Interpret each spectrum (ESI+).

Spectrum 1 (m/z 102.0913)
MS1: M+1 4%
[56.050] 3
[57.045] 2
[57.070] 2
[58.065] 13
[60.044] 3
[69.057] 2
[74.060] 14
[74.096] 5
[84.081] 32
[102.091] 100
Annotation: The ion is C5H12NO+. Eluted at 2.3 min. Energy setting: 40.
Peaks: 102.091 = C5H12NO+ (precursor) | 84.081 = C5H10N+ (loss of H2O) | 74.096 = C4H12N+ (loss of CO) | 74.060 = C3H8NO+ (loss of C2H4) | 60.044 = C2H6NO+ (loss of C3H6) | 58.065 = C3H8N+ (loss of C2H4O) | 57.070 = C4H9+ (loss of CH3NO) | 56.050 = C3H6N+ (loss of C2H6O)

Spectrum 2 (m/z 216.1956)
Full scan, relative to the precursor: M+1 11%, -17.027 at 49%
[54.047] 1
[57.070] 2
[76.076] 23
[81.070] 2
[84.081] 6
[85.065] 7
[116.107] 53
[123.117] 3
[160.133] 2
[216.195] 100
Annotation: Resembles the [M+H]+ spectrum of 4-Hydroxy-1-(2-hydroxyethyl)-2,2,6,6-tetramethylpiperidine (CC1(C)CC(O)CC(C)(C)N1CCO, m/z 202.1802); the precursor differs by +CH2. Likely C12H25NO2, observed as [M+H]+. Suggests one more CH2 (methylated form or homolog). Treat the relationship as a lead only. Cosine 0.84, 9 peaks. Eluted at 2.3 min. Energy setting: 40.
Peaks: 216.195 = C12H26NO2+ (precursor) | 123.117 = C9H15+ (loss of C3H11NO2) | 116.107 = C6H14NO+ | 85.065 = C5H9O+ | 84.081 = C5H10N+ | 81.070 = C6H9+ | 76.076 = C3H10NO+ | 57.070 = C4H9+

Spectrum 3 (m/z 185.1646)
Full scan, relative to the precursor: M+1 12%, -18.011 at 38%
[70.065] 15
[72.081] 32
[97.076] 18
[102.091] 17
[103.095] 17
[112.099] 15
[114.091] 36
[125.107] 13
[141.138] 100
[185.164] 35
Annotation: The ion is C10H21N2O+. Eluted at 2.3 min. Energy setting: 40.
Peaks: 185.164 = C10H21N2O+ (precursor) | 141.138 = C8H17N2+ (loss of C2H4O) | 125.107 = C7H13N2+ (loss of C3H8O) | 114.091 = C6H12NO+ (loss of C4H9N) | 102.091 = C5H12NO+ (loss of C5H9N) | 97.076 = C5H9N2+ (loss of C5H12O) | 72.081 = C4H10N+ | 70.065 = C4H8N+

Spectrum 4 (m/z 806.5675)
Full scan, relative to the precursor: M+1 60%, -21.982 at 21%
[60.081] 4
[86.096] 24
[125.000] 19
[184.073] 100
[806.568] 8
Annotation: [M+H]+ of PC 38:6, C46H80NO8P (rule-based lipid annotation). Eluted at 2.3 min. Energy setting: 40.
Peaks: 806.568 = C46H81NO8P+ (precursor) | 184.073 = C5H15NO4P+ | 125.000 = C2H6O4P+ | 86.096 = C5H12N+

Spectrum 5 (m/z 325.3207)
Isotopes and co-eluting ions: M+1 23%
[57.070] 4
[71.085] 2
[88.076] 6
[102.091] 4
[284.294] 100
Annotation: Tentative composition C20H41N2O+. Eluted at 2.3 min. Energy setting: 40.
Peaks: 284.294 = C18H38NO+ (loss of C2H3N) | 102.091 = C5H12NO+ | 88.076 = C4H10NO+ | 57.070 = C4H9+

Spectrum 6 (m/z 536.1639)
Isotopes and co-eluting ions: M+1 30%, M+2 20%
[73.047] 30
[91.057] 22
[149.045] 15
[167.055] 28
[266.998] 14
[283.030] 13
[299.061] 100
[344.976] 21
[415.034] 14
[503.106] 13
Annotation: No confident match or formula. Eluted at 2.3 min. Energy setting: 40.

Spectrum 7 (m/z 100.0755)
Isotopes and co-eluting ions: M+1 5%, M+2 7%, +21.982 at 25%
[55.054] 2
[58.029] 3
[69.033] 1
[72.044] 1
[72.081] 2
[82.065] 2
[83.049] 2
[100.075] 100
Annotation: The ion is C5H10NO+. Eluted at 2.3 min. Energy setting: 40.
Peaks: 100.075 = C5H10NO+ (precursor) | 83.049 = C5H7O+ (loss of NH3) | 82.065 = C5H8N+ (loss of H2O) | 72.081 = C4H10N+ (loss of CO) | 72.044 = C3H6NO+ (loss of C2H4) | 69.033 = C4H5O+ (loss of CH5N) | 58.029 = C2H4NO+ (loss of C3H6) | 55.054 = C4H7+ (loss of CH3NO)

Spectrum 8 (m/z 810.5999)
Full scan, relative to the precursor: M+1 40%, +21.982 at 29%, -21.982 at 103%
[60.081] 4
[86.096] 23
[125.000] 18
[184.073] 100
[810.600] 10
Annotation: Lipid: PC 38:4 (C46H84NO8P, [M+H]+). Eluted at 2.3 min. Energy setting: 40.
Peaks: 810.600 = C46H85NO8P+ (precursor) | 184.073 = C5H15NO4P+ | 125.000 = C2H6O4P+ | 86.096 = C5H12N+

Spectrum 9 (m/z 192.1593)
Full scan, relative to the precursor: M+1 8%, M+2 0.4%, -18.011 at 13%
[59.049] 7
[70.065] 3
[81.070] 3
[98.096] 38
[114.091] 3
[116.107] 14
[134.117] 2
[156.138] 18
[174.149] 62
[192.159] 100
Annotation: Triisopropanolamine, C9H21NO3, [M+H]+, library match (level 2). SMILES CC(O)CN(CC(C)O)CC(C)O. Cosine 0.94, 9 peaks. Eluted at 2.3 min. Energy setting: 40.
Peaks: 192.159 = C9H22NO3+ (precursor) | 174.149 = C9H20NO2+ (loss of H2O) | 156.138 = C9H18NO+ (loss of 2 H2O) | 116.107 = C6H14NO+ (loss of C3H8O2) | 114.091 = C6H12NO+ (loss of C3H10O2) | 98.096 = C6H12N+ (loss of C3H10O3) | 81.070 = C6H9+ | 59.049 = C3H7O+

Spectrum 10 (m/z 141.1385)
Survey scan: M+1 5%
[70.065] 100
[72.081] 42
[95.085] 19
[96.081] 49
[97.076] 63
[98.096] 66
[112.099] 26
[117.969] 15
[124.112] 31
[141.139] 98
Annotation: The ion is C8H17N2+. Eluted at 2.3 min. Energy setting: 40.
Peaks: 141.139 = C8H17N2+ (precursor) | 124.112 = C8H14N+ (loss of NH3) | 98.096 = C6H12N+ (loss of C2H5N) | 97.076 = C5H9N2+ (loss of C3H8) | 96.081 = C6H10N+ (loss of C2H7N) | 95.085 = C7H11+ (loss of CH6N2) | 72.081 = C4H10N+ (loss of C4H7N) | 70.065 = C4H8N+ (loss of C4H9N)

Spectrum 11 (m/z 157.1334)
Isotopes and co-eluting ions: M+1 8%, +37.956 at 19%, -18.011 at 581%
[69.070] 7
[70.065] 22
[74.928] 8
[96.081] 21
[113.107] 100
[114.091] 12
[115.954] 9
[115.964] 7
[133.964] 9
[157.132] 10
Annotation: C8H17N2O+; most likely C8H16N2O as [M+H]+. No structure assigned. Eluted at 2.3 min. Energy setting: 40.
Peaks: 157.132 = C8H17N2O+ (precursor) | 114.091 = C6H12NO+ (loss of C2H5N) | 113.107 = C6H13N2+ (loss of C2H4O) | 96.081 = C6H10N+ (loss of C2H7NO) | 70.065 = C4H8N+ (loss of C4H9NO) | 69.070 = C5H9+ (loss of C3H8N2O)

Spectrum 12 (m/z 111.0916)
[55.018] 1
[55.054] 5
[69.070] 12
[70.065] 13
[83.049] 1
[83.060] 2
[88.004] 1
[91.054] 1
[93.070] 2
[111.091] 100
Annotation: The ion is C6H11N2+. Eluted at 2.3 min. Energy setting: 40.
Peaks: 111.091 = C6H11N2+ (precursor) | 83.060 = C4H7N2+ (loss of C2H4) | 70.065 = C4H8N+ (loss of C2H3N) | 69.070 = C5H9+ (loss of CH2N2) | 55.054 = C4H7+ (loss of C2H4N2)

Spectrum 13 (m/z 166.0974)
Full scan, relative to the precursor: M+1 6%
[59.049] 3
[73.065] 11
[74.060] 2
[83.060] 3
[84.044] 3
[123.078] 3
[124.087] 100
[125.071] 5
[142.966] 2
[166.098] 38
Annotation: The ion is C8H12N3O+. Eluted at 2.3 min. Energy setting: 40.
Peaks: 166.098 = C8H12N3O+ (precursor) | 125.071 = C6H9N2O+ (loss of C2H3N) | 124.087 = C6H10N3+ (loss of C2H2O) | 73.065 = C4H9O+ (loss of C4H3N3)

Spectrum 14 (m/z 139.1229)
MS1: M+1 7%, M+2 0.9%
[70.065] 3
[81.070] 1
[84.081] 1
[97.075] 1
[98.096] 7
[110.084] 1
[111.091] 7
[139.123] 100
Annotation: The ion is C8H15N2+. Eluted at 2.3 min. Energy setting: 40.
Peaks: 139.123 = C8H15N2+ (precursor) | 111.091 = C6H11N2+ (loss of C2H4) | 98.096 = C6H12N+ (loss of C2H3N) | 97.075 = C5H9N2+ (loss of C3H6) | 84.081 = C5H10N+ (loss of C3H5N) | 81.070 = C6H9+ (loss of C2H6N2) | 70.065 = C4H8N+ (loss of C4H7N)

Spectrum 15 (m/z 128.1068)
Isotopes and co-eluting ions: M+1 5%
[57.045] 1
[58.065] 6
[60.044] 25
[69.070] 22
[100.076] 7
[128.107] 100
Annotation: The ion is C7H14NO+. Eluted at 2.3 min. Energy setting: 40.
Chance of each structure for C7H13NO [M+H]+: N-cyclopentylacetamide, CC(=O)NC1CCCC1, p=0.17 | 2,4,4-trimethyl-5,6-dihydro-1,3-oxazine, CC1=NC(C)(C)CCO1, p=0.04 | other, p=0.79
Peaks: 128.107 = C7H14NO+ (precursor) | 100.076 = C5H10NO+ (loss of C2H4) | 69.070 = C5H9+ (loss of C2H5NO) | 60.044 = C2H6NO+ (loss of C5H8) | 58.065 = C3H8N+ (loss of C4H6O)

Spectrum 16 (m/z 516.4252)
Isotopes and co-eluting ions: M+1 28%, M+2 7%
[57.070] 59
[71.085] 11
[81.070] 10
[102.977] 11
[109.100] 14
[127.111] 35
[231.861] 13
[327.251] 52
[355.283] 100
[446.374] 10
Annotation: C29H58NO6+; most likely C29H54O6 as [M+NH4]+. No structure assigned. Likely class: Glycerolipids. Eluted at 2.3 min. Energy setting: 40.
Peaks: 355.283 = C21H39O4+ | 127.111 = C8H15O+ | 109.100 = C8H13+ | 81.070 = C6H9+ | 71.085 = C5H11+ | 57.070 = C4H9+

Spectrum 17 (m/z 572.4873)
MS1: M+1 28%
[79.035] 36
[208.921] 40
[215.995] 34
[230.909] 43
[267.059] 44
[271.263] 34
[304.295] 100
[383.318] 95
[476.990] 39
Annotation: triacylglycerol; TG 30:0; C33H62O6; [M+NH4]+. Eluted at 2.3 min. Energy setting: 40.
Peaks: 271.263 = C17H35O2+

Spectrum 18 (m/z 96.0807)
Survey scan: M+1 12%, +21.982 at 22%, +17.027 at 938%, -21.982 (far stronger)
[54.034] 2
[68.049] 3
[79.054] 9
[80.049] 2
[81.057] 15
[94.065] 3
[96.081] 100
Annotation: The ion is C6H10N+. Eluted at 2.3 min. Energy setting: 40.
Peaks: 96.081 = C6H10N+ (precursor) | 80.049 = C5H6N+ (loss of CH4) | 79.054 = C6H7+ (loss of NH3) | 68.049 = C4H6N+ (loss of C2H4) | 54.034 = C3H4N+ (loss of C3H6)

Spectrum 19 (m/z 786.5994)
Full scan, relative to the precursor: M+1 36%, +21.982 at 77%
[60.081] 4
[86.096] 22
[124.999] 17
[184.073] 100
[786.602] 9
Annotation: phosphatidylcholine; PC 36:2; C44H84NO8P; [M+H]+. Eluted at 2.3 min. Energy setting: 40.
Peaks: 786.602 = C44H85NO8P+ (precursor) | 184.073 = C5H15NO4P+ | 124.999 = C2H6O4P+ | 86.096 = C5H12N+

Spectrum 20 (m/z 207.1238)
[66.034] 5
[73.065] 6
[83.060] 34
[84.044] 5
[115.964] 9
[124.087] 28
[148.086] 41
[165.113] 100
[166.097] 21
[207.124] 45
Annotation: The ion is C10H15N4O+. Eluted at 2.4 min. Energy setting: 40.
Peaks: 207.124 = C10H15N4O+ (precursor) | 166.097 = C8H12N3O+ (loss of C2H3N) | 165.113 = C8H13N4+ (loss of C2H2O) | 148.086 = C8H10N3+ (loss of C2H5NO) | 124.087 = C6H10N3+ (loss of C4H5NO) | 84.044 = C4H6NO+ | 83.060 = C4H7N2+ | 73.065 = C4H9O+ | 66.034 = C4H4N+

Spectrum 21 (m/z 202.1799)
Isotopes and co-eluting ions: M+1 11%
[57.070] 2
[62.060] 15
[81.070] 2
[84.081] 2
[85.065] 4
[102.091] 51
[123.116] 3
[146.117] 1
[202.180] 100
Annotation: [M+H]+, C11H23NO2, CC1(C)CC(O)CC(C)(C)N1CCO, 4-Hydroxy-1-(2-hydroxyethyl)-2,2,6,6-tetramethylpiperidine [level 2]. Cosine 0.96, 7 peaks. Eluted at 2.4 min. Energy setting: 40.
Peaks: 202.180 = C11H24NO2+ (precursor) | 146.117 = C7H16NO2+ (loss of C4H8) | 123.116 = C9H15+ (loss of C2H9NO2) | 102.091 = C5H12NO+ | 85.065 = C5H9O+ | 84.081 = C5H10N+ tetrahydropyridinium (piperidine type) | 81.070 = C6H9+ | 62.060 = C2H8NO+

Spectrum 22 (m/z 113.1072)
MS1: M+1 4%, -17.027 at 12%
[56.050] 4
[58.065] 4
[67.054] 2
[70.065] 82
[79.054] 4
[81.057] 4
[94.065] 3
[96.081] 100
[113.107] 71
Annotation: The ion is C6H13N2+. Eluted at 2.4 min. Energy setting: 40.
Peaks: 113.107 = C6H13N2+ (precursor) | 96.081 = C6H10N+ (loss of NH3) | 70.065 = C4H8N+ (loss of C2H5N)

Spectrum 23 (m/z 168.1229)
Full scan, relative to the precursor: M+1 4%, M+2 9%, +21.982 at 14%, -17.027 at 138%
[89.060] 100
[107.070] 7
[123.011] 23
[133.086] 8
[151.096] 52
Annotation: The ion is C6H18NO4+. Eluted at 2.4 min. Energy setting: 40.
Chance of each structure for C6H14O4 [M+NH4]+: Triethylene glycol, OCCOCCOCCO, p=0.16 | other, p=0.84
Peaks: 151.096 = C6H15O4+ (loss of NH3) | 133.086 = C6H13O3+ (loss of H2O + NH3) | 107.070 = C4H11O3+ (loss of C2H7NO) | 89.060 = C4H9O2+ (loss of C2H9NO2)

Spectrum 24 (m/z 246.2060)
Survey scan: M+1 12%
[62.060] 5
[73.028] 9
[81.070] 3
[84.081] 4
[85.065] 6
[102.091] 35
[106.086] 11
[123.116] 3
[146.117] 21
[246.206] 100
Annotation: C13H28NO3+; most likely C13H27NO3 as [M+H]+. No structure assigned. Eluted at 2.4 min. Energy setting: 40.
Chance of each structure for C13H27NO3 [M+H]+: CC1(C)CC(O)CC(C)(C)N1CCOCCO (in silico), p=0.18 | CC1(C)CC(OCCO)CC(C)(C)N1CCO, p=0.05 | CC(C)(O)CON1C(C)(C)CC(O)CC1(C)C, p=0.03 | other, p=0.74
Peaks: 246.206 = C13H28NO3+ (precursor) | 146.117 = C7H16NO2+ | 123.116 = C9H15+ | 106.086 = C4H12NO2+ | 102.091 = C5H12NO+ | 85.065 = C5H9O+ | 84.081 = C5H10N+ | 81.070 = C6H9+ | 73.028 = C3H5O2+ | 62.060 = C2H8NO+

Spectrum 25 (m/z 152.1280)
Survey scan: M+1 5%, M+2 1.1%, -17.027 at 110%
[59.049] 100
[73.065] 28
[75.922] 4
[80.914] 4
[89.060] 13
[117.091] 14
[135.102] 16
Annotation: C6H18NO3+; most likely C6H14O3 as [M+NH4]+. No structure assigned. Likely class: Organooxygen compounds. Eluted at 2.4 min. Energy setting: 40.
Peaks: 135.102 = C6H15O3+ (loss of NH3) | 117.091 = C6H13O2+ (loss of H2O + NH3) | 89.060 = C4H9O2+ (loss of C2H9NO) | 73.065 = C4H9O+ (loss of C2H9NO2) | 59.049 = C3H7O+ (loss of C3H11NO2)

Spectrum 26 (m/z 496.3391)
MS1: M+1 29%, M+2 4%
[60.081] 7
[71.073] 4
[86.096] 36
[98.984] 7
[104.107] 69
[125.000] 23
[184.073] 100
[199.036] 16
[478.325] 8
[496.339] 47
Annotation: Fragments are those of a lysophosphatidylcholine. Mass fits LPC 16:0, C24H50NO7P, as [M+H]+. Eluted at 2.4 min. Energy setting: 40.
Peaks: 496.339 = C24H51NO7P+ (precursor) | 199.036 = C5H12O6P+ | 184.073 = C5H15NO4P+ | 125.000 = C2H6O4P+ | 104.107 = C5H14NO+ | 98.984 = H4O4P+ | 86.096 = C5H12N+ | 60.081 = C3H10N+

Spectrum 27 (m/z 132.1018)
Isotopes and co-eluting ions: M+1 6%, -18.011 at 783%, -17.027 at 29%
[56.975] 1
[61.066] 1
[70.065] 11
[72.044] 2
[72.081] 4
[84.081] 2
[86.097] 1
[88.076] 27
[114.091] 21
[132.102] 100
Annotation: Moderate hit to 4-(2-Hydroxyethyl)morpholine, OCCN1CCOCC1; C6H13NO2 as [M+H]+. The formula is firmer than the structure. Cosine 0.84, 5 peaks. Eluted at 2.4 min. Energy setting: 40.
Peaks: 132.102 = C6H14NO2+ (precursor) | 114.091 = C6H12NO+ (loss of H2O) | 88.076 = C4H10NO+ (loss of C2H4O) | 86.097 = C5H12N+ (loss of CH2O2) | 84.081 = C5H10N+ (loss of CH4O2) | 70.065 = C4H8N+ (loss of C2H6O2)

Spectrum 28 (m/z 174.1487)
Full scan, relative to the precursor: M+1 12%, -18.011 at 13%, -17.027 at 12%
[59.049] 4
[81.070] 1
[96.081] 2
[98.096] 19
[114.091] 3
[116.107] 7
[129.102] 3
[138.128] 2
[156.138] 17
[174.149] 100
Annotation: The ion is C9H20NO2+. Eluted at 2.4 min. Energy setting: 40.
Chance of each structure: Triisopropanolamine, CC(O)CN(CC(C)O)CC(C)O as [M+H-H2O]+, p=0.30 | 1-(2,6-dimethylmorpholin-4-yl)propan-2-ol, CC(O)CN1CC(C)OC(C)C1 as [M+H]+, p=0.14 | other, p=0.56
Peaks: 174.149 = C9H20NO2+ (precursor) | 156.138 = C9H18NO+ (loss of H2O) | 138.128 = C9H16N+ (loss of 2 H2O) | 116.107 = C6H14NO+ (loss of C3H6O) | 114.091 = C6H12NO+ (loss of C3H8O) | 98.096 = C6H12N+ (loss of C3H8O2) | 96.081 = C6H10N+ (loss of C3H10O2) | 81.070 = C6H9+ (loss of C3H11NO2) | 59.049 = C3H7O+

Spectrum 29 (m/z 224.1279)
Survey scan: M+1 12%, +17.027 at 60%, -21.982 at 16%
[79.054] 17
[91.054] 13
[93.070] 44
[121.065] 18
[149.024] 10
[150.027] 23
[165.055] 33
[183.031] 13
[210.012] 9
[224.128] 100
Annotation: The ion is C12H18NO3+. Eluted at 2.4 min. Energy setting: 40.
Chance of each structure for C12H18NO3 [M]+: tyrosine betaine, C[N+](C)(C)C(Cc1ccc(O)cc1)C(=O)O, p=0.10 | C[N+](C)(C)CC(OC(=O)O)c1ccccc1 (in silico), p=0.05 | other, p=0.85
Peaks: 224.128 = C12H18NO3+ (precursor) | 165.055 = C9H9O3+ (loss of C3H9N) | 121.065 = C8H9O+ | 93.070 = C7H9+ | 91.054 = C7H7+ | 79.054 = C6H7+

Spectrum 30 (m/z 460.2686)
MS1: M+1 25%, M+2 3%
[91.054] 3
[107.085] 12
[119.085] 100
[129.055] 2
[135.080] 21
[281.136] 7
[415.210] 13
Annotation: The ion is best explained as C26H38NO6+. Eluted at 2.4 min. Energy setting: 40.
Peaks: 415.210 = C24H31O6+ (loss of C2H7N) | 135.080 = C9H11O+ | 119.085 = C9H11+ | 107.085 = C8H11+

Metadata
Instrument: Thermo Q Exactive HF-X Orbitrap
Run details: run type: pooled QC; method: data-dependent MS/MS, positive mode; chromatography: HILIC; SeQuant ZIC- pHILIC (150 x 2.1mm,5um); material: Brain
Data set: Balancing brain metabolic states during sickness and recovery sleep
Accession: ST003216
